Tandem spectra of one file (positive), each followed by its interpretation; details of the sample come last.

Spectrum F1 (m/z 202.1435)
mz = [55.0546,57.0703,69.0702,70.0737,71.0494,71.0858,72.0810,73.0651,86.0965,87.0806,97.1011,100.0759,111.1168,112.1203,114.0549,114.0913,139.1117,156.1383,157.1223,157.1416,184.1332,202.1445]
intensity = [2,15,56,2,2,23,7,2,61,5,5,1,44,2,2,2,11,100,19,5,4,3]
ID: C10H20NO3+; most likely C10H19NO3 as [M+H]+. No structure assigned. (p = 0.99). It comes off at 4.2 min.

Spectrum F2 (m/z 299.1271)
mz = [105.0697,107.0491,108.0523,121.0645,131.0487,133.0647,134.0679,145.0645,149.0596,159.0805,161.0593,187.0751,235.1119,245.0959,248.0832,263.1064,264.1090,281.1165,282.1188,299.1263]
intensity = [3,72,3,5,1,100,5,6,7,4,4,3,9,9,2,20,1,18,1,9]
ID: Neutral formula C18H18O4 ([M+H]+); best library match Enterolactone, SMILES C1(Cc2cccc(O)c2)C(=O)OCC1Cc1cccc(O)c1. It comes off at 4.3 min.

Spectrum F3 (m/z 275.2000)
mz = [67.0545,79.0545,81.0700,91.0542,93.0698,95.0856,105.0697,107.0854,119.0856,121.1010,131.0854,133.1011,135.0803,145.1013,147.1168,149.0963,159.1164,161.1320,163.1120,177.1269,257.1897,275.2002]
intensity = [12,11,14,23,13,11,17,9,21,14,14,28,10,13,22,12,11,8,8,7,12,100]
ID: Ion formula C18H27O2+; adduct and structure open. (p = 1.00). It comes off at 4.3 min.

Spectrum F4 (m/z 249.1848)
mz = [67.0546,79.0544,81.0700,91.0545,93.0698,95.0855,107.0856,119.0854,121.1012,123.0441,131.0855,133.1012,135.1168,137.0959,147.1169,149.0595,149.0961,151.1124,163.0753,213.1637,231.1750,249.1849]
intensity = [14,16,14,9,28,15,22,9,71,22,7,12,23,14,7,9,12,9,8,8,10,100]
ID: Ion formula C16H25O2+; adduct and structure open. (p = 1.00). It comes off at 4.4 min.

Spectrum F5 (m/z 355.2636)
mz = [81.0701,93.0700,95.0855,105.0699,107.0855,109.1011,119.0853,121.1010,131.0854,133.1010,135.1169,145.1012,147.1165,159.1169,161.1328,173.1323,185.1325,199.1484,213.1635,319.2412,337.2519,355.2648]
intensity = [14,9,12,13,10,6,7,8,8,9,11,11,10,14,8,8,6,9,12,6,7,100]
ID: Ion formula C24H35O2+; adduct and structure open. Class: Steroids and steroid derivatives. (p = 1.00). It comes off at 4.4 min.

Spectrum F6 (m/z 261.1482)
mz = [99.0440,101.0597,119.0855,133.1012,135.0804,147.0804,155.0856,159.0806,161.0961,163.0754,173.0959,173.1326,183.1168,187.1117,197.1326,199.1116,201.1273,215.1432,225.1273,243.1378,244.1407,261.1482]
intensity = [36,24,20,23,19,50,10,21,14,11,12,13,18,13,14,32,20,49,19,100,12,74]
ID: C16H21O3+; most likely C16H20O3 as [M+H]+. No structure assigned. (p = 0.81). It comes off at 4.3 min.
Structure candidates, most likely first: CC(O)C=CC1C=CC(=O)C1=CCCCCCC(=O)O as [M+H-H2O]+ (0.07); CC=CCC1C=CC(=O)C1=CCC1CCCC(=O)O1 as [M+H]+ (0.05); other (0.88)

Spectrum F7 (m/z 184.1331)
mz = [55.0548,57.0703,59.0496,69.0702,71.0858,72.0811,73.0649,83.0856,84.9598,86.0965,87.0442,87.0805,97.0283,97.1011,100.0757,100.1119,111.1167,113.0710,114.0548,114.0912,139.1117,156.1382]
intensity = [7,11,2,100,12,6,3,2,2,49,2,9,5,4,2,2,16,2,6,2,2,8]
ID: Ion formula C10H18NO2+; adduct and structure open. (p = 0.99). It comes off at 4.2 min.

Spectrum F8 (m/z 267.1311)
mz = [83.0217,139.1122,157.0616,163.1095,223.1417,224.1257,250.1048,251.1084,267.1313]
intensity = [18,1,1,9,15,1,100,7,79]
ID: C11H20N2NaO4+; most likely C11H20N2O4 as [M+Na]+. No structure assigned. (p = 0.98). It comes off at 4.2 min.
Structure candidates for C11H20N2O4 [M+Na]+, most likely first: 2-(carbamoylcarbamoyl)-2-ethyl-3-methylhexanoic acid, CCCC(C)C(CC)(C(=O)O)C(=O)NC(N)=O (0.25); other (0.75)

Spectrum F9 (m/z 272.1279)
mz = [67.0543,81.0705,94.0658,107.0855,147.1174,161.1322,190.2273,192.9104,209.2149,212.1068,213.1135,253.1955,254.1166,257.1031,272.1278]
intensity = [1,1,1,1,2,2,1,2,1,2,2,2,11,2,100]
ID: Ion formula C16H18NO3+; adduct and structure open. (p = 0.97). It comes off at 4.5 min.

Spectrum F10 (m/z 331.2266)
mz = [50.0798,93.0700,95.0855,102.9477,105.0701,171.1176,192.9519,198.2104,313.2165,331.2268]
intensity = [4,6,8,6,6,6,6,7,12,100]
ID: Ion formula C21H31O3+; adduct and structure open. (p = 0.99). It comes off at 4.5 min.
Structure candidates for C21H30O3 [M+H]+, most likely first: 7-Ketopregnenolone, CC(=O)C1CCC2C3C(=O)C=C4CC(O)CCC4(C)C3CCC12C (0.15); CC(=O)C1CCC2C3CC=C4CC(O)CCC45OC(C)(CC12C)C35 (0.13); CC(=O)C1CCC2C3CCC4(O)CC=CCC4(C)C3C(=O)CC12C (0.11); 3alpha-hydroxy-7-ene-6,20-dione, CC(=O)C1CCC2C3=CC(=O)C4CC(O)CCC4(C)C3CCC12C (0.11); other (0.50)

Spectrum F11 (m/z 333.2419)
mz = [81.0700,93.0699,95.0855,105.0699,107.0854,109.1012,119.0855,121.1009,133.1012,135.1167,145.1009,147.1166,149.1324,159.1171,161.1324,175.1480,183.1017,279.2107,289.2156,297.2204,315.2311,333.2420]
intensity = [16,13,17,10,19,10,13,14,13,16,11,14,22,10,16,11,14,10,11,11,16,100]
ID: Ion formula C21H33O3+; adduct and structure open. (p = 1.00). It comes off at 4.3 min.

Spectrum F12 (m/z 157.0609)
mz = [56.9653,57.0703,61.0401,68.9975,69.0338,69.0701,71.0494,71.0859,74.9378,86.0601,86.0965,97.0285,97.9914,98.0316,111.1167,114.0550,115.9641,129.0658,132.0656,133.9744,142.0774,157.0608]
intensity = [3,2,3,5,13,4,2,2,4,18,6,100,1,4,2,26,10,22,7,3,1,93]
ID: Ion formula C6H9N2O3+; adduct and structure open. Class: Diazines. Possibly formed in the source. (p = 1.00). It comes off at 4.5 min.

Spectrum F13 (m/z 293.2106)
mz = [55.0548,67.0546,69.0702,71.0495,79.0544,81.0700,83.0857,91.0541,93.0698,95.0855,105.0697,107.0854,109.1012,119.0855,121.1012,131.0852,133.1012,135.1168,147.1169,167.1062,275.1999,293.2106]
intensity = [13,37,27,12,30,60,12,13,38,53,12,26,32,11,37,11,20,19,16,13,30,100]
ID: Ion formula C18H29O3+; adduct and structure open. Class: Fatty Acyls. (p = 1.00). It comes off at 4.3 min.

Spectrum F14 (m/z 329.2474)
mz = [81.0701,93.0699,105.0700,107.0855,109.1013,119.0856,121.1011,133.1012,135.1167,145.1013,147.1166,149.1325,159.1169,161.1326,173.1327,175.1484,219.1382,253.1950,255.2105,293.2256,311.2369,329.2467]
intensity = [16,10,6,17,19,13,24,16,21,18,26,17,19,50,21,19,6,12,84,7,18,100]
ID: Ion formula C22H33O2+; adduct and structure open. Class: Steroids and steroid derivatives. (p = 1.00). It comes off at 4.5 min.

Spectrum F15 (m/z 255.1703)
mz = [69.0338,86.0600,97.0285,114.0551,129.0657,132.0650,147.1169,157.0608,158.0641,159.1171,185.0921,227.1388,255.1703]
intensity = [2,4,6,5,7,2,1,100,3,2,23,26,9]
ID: C13H23N2O3+; most likely C13H22N2O3 as [M+H]+. No structure assigned. Class: Diazines. (p = 0.97). It comes off at 4.4 min.
Structure candidates for C13H22N2O3 [M+H]+, most likely first: 1,5-diethyl-5-pentan-2-yl-1,3-diazinane-2,4,6-trione, CCCC(C)C1(CC)C(=O)NC(=O)N(CC)C1=O (0.13); 5,5-diethyl-1-pentan-3-yl-1,3-diazinane-2,4,6-trione, CCC(CC)N1C(=O)NC(=O)C(CC)(CC)C1=O (0.04); other (0.83)

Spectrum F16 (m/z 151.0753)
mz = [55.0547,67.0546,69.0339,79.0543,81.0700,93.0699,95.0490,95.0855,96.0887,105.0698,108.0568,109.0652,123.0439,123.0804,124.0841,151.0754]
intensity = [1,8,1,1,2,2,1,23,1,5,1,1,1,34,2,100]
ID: C9H11O2+; most likely C9H10O2 as [M+H]+. No structure assigned. (p = 0.72). It comes off at 4.3 min.
Structure candidates for C9H10O2 [M+H]+, most likely first: 2-Ethyl-4-(2-furanyl)-2-propenal, CCC(C=O)=Cc1ccco1 (0.12); 2-methyl-3-(3-methylfuran-2-yl)prop-2-enal, CC(C=O)=Cc1occc1C (0.06); other (0.82)

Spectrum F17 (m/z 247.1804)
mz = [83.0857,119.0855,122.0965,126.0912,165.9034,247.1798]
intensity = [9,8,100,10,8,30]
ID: Ion formula C15H23N2O+; adduct and structure open. (p = 0.98). It comes off at 4.1 min.

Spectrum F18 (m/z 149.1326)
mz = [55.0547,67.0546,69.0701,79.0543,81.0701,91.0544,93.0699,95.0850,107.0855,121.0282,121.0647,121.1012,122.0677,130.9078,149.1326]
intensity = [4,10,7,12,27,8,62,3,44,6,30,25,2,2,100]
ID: Ion formula C11H17+; adduct and structure open. (p = 1.00). It comes off at 4.4 min.

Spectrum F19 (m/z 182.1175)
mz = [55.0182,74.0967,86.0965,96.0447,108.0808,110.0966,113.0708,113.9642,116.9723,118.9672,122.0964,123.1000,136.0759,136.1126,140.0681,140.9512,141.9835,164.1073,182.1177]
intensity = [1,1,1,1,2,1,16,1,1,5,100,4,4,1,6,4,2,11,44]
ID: C10H16NO2+; most likely C10H15NO2 as [M+H]+. No structure assigned. (p = 0.97). It comes off at 4.1 min.

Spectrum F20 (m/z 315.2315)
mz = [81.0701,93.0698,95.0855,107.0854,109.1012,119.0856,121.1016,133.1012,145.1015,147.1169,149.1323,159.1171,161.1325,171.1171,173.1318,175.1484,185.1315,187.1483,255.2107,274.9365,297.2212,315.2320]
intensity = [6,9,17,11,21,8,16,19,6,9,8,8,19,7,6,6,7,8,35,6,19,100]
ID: Ion formula C21H31O2+; adduct and structure open. Class: Steroids and steroid derivatives. (p = 1.00). It comes off at 4.3 min.

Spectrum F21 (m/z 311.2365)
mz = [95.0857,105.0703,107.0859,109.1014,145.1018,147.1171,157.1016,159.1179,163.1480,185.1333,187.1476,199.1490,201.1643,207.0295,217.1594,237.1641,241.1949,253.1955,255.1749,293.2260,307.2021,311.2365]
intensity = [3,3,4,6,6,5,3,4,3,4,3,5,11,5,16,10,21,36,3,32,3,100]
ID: Ion formula C22H31O+; adduct and structure open. (p = 0.99). It comes off at 4.5 min.

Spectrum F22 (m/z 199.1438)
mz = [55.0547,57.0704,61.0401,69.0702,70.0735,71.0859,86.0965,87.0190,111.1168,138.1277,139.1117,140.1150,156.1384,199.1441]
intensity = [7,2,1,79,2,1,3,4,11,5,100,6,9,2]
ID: Ion formula C10H19N2O2+; adduct and structure open. (p = 1.00). It comes off at 4.2 min.

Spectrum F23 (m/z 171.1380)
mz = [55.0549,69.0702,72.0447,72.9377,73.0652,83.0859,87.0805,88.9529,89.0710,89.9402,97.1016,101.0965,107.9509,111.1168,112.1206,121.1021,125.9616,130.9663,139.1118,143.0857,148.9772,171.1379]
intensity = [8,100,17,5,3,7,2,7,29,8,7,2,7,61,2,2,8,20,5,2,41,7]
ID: Ion formula C10H19O2+; adduct and structure open. (p = 0.96). It comes off at 4.5 min.

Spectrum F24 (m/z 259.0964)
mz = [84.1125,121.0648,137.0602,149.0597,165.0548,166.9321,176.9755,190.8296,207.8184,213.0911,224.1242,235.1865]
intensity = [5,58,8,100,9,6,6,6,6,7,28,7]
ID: Best structure, with high confidence: O-Desmethylangolensin, CC(C(=O)c1ccc(O)cc1O)c1ccc(O)cc1 (C15H14O4, [M+H]+). Class: Stilbenes. (p = 0.93). It comes off at 4.4 min.
Structure candidates for C15H14O4 [M+H]+, most likely first: O-Desmethylangolensin, CC(C(=O)c1ccc(O)cc1O)c1ccc(O)cc1 (0.93); other (0.07)

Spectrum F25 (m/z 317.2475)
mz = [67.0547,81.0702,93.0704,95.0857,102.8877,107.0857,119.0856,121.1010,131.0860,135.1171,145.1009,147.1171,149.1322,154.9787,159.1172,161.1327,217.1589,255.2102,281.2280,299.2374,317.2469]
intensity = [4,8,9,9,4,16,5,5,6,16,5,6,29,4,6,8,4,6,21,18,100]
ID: Ion formula C21H33O2+; adduct and structure open. Class: Steroids and steroid derivatives. (p = 1.00). It comes off at 4.4 min.
Structure candidates for C21H32O2 [M+H]+, most likely first: CC(=O)C1=CCC2C3CCC4CC(O)CCC4(C)C3CCC12C (0.23); CC(=O)C1CC(=O)C2C3CCC4CCCCC4(C)C3CCC12C (0.03); other (0.74)

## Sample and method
Sample origin: Rattus
Instrument: Q Exactive
Preparation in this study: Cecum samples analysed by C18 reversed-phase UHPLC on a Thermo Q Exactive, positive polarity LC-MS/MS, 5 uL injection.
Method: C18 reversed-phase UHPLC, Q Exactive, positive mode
Material: cecum
Title: SEED - Rat Cecum
Repository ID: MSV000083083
